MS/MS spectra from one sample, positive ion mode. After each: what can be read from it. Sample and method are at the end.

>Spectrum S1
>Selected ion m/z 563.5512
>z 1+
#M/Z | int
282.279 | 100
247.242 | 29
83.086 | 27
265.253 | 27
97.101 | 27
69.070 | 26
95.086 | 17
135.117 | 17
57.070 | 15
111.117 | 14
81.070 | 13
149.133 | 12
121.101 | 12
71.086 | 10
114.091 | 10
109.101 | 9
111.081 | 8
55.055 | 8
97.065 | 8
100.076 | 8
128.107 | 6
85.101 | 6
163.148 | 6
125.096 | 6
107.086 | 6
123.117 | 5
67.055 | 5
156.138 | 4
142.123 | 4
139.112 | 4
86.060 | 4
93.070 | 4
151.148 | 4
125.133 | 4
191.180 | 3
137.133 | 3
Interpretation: Composition C36H71N2O2+; not identified further. Retention 7.9 min.
Assigned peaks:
- m/z 55.055 C4H7+
- m/z 57.070 C4H9+
- m/z 67.055 C5H7+
- m/z 69.070 C5H9+
- m/z 71.086 C5H11+
- m/z 81.070 C6H9+
- m/z 83.086 C6H11+
- m/z 85.101 C6H13+
- m/z 95.086 C7H11+
- m/z 97.065 C6H9O+
- m/z 97.101 C7H13+
- m/z 100.076 C5H10NO+
- m/z 107.086 C8H11+
- m/z 109.101 C8H13+
- m/z 111.081 C7H11O+
- m/z 111.117 C8H15+
- m/z 114.091 C6H12NO+
- m/z 123.117 C9H15+
- m/z 125.096 C8H13O+
- m/z 128.107 C7H14NO+
- m/z 139.112 C9H15O+
- m/z 142.123 C8H16NO+
- m/z 149.133 C11H17+
- m/z 156.138 C9H18NO+
- m/z 163.148 C12H19+
- m/z 247.242 C18H31+
- m/z 265.253 C18H33O+
- m/z 282.279 C18H36NO+

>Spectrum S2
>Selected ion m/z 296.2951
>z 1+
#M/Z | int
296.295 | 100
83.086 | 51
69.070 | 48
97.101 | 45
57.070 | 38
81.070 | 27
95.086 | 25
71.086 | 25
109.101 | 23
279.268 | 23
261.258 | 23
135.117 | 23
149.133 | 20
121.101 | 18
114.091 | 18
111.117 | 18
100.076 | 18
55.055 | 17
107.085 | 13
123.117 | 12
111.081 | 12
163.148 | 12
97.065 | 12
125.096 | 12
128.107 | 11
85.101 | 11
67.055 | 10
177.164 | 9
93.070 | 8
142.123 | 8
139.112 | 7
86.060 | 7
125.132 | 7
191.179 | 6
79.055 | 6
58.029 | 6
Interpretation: Level 3: related to FA 22:1 amide, with -C3H6 (-42.0470 Da). (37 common, 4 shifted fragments) So [M+H]+ of C19H37NO. Suggests C3H6 fewer (shorter chain). Retention 8.1 min.
Assigned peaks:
- m/z 55.055 C4H7+
- m/z 57.070 C4H9+
- m/z 58.029 C2H4NO+
- m/z 67.055 C5H7+
- m/z 69.070 C5H9+
- m/z 71.086 C5H11+
- m/z 79.055 C6H7+
- m/z 81.070 C6H9+
- m/z 83.086 C6H11+
- m/z 85.101 C6H13+
- m/z 86.060 C4H8NO+
- m/z 93.070 C7H9+
- m/z 95.086 C7H11+
- m/z 97.065 C6H9O+
- m/z 97.101 C7H13+
- m/z 100.076 C5H10NO+
- m/z 107.085 C8H11+
- m/z 109.101 C8H13+
- m/z 111.081 C7H11O+
- m/z 111.117 C8H15+
- m/z 114.091 C6H12NO+
- m/z 123.117 C9H15+
- m/z 125.096 C8H13O+
- m/z 125.132 C9H17+
- m/z 128.107 C7H14NO+
- m/z 139.112 C9H15O+
- m/z 142.123 C8H16NO+
- m/z 149.133 C11H17+
- m/z 261.258 C19H33+ (H2O + NH3 lost)
- m/z 279.268 C19H35O+ (NH3 lost)
- m/z 296.295 C19H38NO+ (precursor)

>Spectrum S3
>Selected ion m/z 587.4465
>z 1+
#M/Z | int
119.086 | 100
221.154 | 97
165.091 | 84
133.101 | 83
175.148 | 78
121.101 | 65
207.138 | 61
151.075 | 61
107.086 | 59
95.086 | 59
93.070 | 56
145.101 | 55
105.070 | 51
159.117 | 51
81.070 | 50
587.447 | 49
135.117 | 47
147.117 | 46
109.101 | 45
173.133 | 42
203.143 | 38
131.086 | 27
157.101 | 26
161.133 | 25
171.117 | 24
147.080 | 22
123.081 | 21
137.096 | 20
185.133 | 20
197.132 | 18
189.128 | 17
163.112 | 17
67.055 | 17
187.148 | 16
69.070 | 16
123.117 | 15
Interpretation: Best ion formula, uncertain: C40H59O3+. Another ion of the same compound would help confirm this. Retention 8.2 min.
Assigned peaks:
- m/z 67.055 C5H7+
- m/z 69.070 C5H9+
- m/z 81.070 C6H9+
- m/z 93.070 C7H9+
- m/z 95.086 C7H11+
- m/z 105.070 C8H9+
- m/z 107.086 C8H11+
- m/z 109.101 C8H13+
- m/z 119.086 C9H11+
- m/z 123.081 C8H11O+
- m/z 123.117 C9H15+
- m/z 131.086 C10H11+
- m/z 133.101 C10H13+
- m/z 137.096 C9H13O+
- m/z 145.101 C11H13+
- m/z 147.080 C10H11O+
- m/z 147.117 C11H15+
- m/z 151.075 C9H11O2+
- m/z 157.101 C12H13+
- m/z 159.117 C12H15+
- m/z 161.133 C12H17+
- m/z 163.112 C11H15O+
- m/z 165.091 C10H13O2+
- m/z 171.117 C13H15+
- m/z 173.133 C13H17+
- m/z 175.148 C13H19+
- m/z 185.133 C14H17+
- m/z 187.148 C14H19+
- m/z 189.128 C13H17O+
- m/z 197.132 C15H17+
- m/z 203.143 C14H19O+
- m/z 207.138 C13H19O2+
- m/z 221.154 C14H21O2+
- m/z 587.447 C40H59O3+ (precursor)

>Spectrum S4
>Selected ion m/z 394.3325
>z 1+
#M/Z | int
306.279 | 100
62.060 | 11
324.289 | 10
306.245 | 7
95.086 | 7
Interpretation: Composition C24H44NO3+; not identified further. Retention 8.2 min.
Assigned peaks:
- m/z 62.060 C2H8NO+
- m/z 95.086 C7H11+
- m/z 306.279 C20H36NO+ (C4H8O2 lost)

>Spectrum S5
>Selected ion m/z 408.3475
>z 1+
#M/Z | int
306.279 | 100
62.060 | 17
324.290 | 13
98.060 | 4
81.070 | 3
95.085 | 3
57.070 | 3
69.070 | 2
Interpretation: Composition C25H46NO3+; not identified further. Retention 8.4 min.
Assigned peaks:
- m/z 62.060 C2H8NO+
- m/z 306.279 C20H36NO+
- m/z 324.290 C20H38NO2+ (C5H8O lost)

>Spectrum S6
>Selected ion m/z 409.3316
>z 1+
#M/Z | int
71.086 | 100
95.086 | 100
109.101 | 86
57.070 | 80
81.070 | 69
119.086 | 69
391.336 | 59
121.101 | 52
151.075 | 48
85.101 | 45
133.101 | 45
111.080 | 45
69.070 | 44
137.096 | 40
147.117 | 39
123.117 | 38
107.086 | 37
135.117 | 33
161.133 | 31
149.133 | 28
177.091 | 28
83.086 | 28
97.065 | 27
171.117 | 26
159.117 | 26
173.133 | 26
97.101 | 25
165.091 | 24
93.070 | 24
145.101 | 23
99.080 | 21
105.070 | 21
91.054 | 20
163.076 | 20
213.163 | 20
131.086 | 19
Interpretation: C25H45O4+; most likely C25H44O4 as [M+H]+. No structure assigned. Retention 8.6 min.
Assigned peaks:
- m/z 57.070 C4H9+
- m/z 69.070 C5H9+
- m/z 71.086 C5H11+
- m/z 81.070 C6H9+
- m/z 83.086 C6H11+
- m/z 85.101 C6H13+
- m/z 91.054 C7H7+
- m/z 93.070 C7H9+
- m/z 95.086 C7H11+
- m/z 97.065 C6H9O+
- m/z 97.101 C7H13+
- m/z 99.080 C6H11O+
- m/z 105.070 C8H9+
- m/z 107.086 C8H11+
- m/z 109.101 C8H13+
- m/z 111.080 C7H11O+
- m/z 119.086 C9H11+
- m/z 123.117 C9H15+
- m/z 131.086 C10H11+
- m/z 133.101 C10H13+
- m/z 137.096 C9H13O+
- m/z 145.101 C11H13+
- m/z 147.117 C11H15+
- m/z 149.133 C11H17+
- m/z 151.075 C9H11O2+
- m/z 159.117 C12H15+
- m/z 161.133 C12H17+
- m/z 163.076 C10H11O2+
- m/z 165.091 C10H13O2+
- m/z 171.117 C13H15+
- m/z 173.133 C13H17+
- m/z 177.091 C11H13O2+
- m/z 213.163 C16H21+

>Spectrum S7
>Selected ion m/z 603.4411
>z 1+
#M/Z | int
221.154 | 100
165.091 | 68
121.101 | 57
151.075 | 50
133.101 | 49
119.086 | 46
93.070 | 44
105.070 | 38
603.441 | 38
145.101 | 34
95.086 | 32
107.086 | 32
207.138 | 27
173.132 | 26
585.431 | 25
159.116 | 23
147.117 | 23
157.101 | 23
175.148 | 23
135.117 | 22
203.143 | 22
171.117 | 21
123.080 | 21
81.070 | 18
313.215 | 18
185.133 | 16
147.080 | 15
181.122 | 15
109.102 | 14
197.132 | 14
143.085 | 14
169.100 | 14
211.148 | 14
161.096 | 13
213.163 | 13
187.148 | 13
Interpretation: Best ion formula, uncertain: C40H59O4+. Retention 8.7 min.
Assigned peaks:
- m/z 81.070 C6H9+
- m/z 93.070 C7H9+
- m/z 95.086 C7H11+
- m/z 105.070 C8H9+
- m/z 107.086 C8H11+
- m/z 109.102 C8H13+
- m/z 119.086 C9H11+
- m/z 123.080 C8H11O+
- m/z 133.101 C10H13+
- m/z 143.085 C11H11+
- m/z 145.101 C11H13+
- m/z 147.080 C10H11O+
- m/z 147.117 C11H15+
- m/z 151.075 C9H11O2+
- m/z 157.101 C12H13+
- m/z 159.116 C12H15+
- m/z 161.096 C11H13O+
- m/z 165.091 C10H13O2+
- m/z 169.100 C13H13+
- m/z 171.117 C13H15+
- m/z 173.132 C13H17+
- m/z 175.148 C13H19+
- m/z 181.122 C11H17O2+
- m/z 185.133 C14H17+
- m/z 187.148 C14H19+
- m/z 197.132 C15H17+
- m/z 203.143 C14H19O+
- m/z 207.138 C13H19O2+
- m/z 211.148 C16H19+
- m/z 213.163 C16H21+
- m/z 221.154 C14H21O2+
- m/z 585.431 C40H57O3+ (H2O lost)
- m/z 603.441 C40H59O4+ (precursor)

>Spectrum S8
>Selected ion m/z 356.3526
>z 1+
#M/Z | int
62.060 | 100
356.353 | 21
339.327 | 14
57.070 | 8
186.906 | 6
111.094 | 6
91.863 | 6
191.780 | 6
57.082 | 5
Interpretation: N-acylethanolamine; NAE 20:0; C22H45NO2; [M+H]+. Retention 8.8 min.
Assigned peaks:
- m/z 57.070 C4H9+
- m/z 62.060 C2H8NO+
- m/z 339.327 C22H43O2+ (NH3 lost)
- m/z 356.353 C22H46NO2+ (precursor)

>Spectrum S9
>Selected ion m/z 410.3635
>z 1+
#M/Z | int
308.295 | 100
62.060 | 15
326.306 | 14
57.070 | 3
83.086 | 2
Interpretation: Best ion formula, uncertain: C25H48NO3+. Retention 8.9 min.
Assigned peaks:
- m/z 62.060 C2H8NO+
- m/z 308.295 C20H38NO+
- m/z 326.306 C20H40NO2+ (C5H8O lost)

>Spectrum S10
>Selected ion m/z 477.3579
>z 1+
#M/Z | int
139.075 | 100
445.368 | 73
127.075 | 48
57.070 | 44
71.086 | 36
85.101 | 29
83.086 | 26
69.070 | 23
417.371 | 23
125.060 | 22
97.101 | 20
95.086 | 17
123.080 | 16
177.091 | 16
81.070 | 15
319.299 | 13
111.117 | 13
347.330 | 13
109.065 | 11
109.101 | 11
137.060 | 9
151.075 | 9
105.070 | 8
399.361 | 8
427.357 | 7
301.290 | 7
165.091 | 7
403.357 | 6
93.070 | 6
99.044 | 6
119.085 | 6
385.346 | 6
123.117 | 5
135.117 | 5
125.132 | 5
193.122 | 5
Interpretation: Best ion formula, uncertain: C29H49O5+. Another ion of the same compound would help confirm this. Retention 9.0 min.
Assigned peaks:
- m/z 57.070 C4H9+
- m/z 69.070 C5H9+
- m/z 71.086 C5H11+
- m/z 81.070 C6H9+
- m/z 83.086 C6H11+
- m/z 85.101 C6H13+
- m/z 93.070 C7H9+
- m/z 95.086 C7H11+
- m/z 97.101 C7H13+
- m/z 99.044 C5H7O2+
- m/z 105.070 C8H9+
- m/z 109.065 C7H9O+
- m/z 109.101 C8H13+
- m/z 111.117 C8H15+
- m/z 119.085 C9H11+
- m/z 123.080 C8H11O+
- m/z 123.117 C9H15+
- m/z 125.060 C7H9O2+
- m/z 125.132 C9H17+
- m/z 127.075 C7H11O2+
- m/z 137.060 C8H9O2+
- m/z 139.075 C8H11O2+
- m/z 151.075 C9H11O2+
- m/z 165.091 C10H13O2+
- m/z 177.091 C11H13O2+
- m/z 193.122 C12H17O2+
- m/z 301.290 C22H37+
- m/z 319.299 C22H39O+
- m/z 347.330 C24H43O+
- m/z 385.346 C27H45O+ (C2H4O4 lost)
- m/z 399.361 C28H47O+ (CH2O4 lost)
- m/z 403.357 C27H47O2+ (C2H2O3 lost)

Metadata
Source given for the study: environmental samples
Mass spectrometer: Q Exactive
Method: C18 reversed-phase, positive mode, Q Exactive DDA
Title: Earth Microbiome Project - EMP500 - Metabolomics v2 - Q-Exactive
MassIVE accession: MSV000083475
